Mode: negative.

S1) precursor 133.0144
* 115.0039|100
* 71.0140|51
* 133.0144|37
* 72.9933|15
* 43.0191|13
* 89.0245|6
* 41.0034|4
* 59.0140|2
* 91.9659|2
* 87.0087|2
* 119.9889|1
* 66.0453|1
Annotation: Level 2: Malic acid | C4H6O5 | [M-H]- | O=C(O)CC(O)C(=O)O. (Organic acids and derivatives > Hydroxy acids and derivatives). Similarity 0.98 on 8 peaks. tR 15.0 min. Collision energy 77.
Annotated peaks: m/z 133.0144 C4H5O5- precursor; m/z 115.0039 C4H3O4-; m/z 89.0245 C3H5O3-; m/z 87.0087 C3H3O3-; m/z 72.9933 C2HO3-; m/z 71.0140 C3H3O2-; m/z 59.0140 C2H3O2- acetate or sugar cross-ring ion; m/z 43.0191 C2H3O-; m/z 41.0034 C2HO-

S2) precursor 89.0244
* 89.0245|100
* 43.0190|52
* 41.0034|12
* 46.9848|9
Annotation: Composition C3H5O3-; not identified further. Confidence 1.00. tR 15.0 min. Collision energy 77.
Annotated peaks: m/z 89.0245 C3H5O3- precursor; m/z 43.0190 C2H3O-; m/z 41.0034 C2HO-

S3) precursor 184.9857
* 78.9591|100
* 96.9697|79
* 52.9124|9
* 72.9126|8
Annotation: Likely formula C3H7O7P ([M-H]-, ion C3H6O7P-). Confidence 0.97. tR 14.9 min. Collision energy 77.
Annotated peaks: m/z 96.9697 H2O4P-; m/z 78.9591 O3P-
Possible structures for C3H7O7P [M-H]- (probability): 3-phosphoglyceric acid, O=C(O)C(O)COP(=O)(O)O 11%; 2-phosphoglyceric acid, O=C(O)C(CO)OP(=O)(O)O 11%; something else 78%

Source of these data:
Source: Escherichia coli
MS platform: Thermo Orbitrap Exploris 240
Preparation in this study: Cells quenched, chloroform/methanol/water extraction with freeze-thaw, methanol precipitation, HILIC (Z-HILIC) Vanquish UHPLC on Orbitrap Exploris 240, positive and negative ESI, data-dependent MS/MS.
Time: 0 h
Material: bacterial cell pellet
Strain: clinical isolate
Dose: 4x MIC
Study: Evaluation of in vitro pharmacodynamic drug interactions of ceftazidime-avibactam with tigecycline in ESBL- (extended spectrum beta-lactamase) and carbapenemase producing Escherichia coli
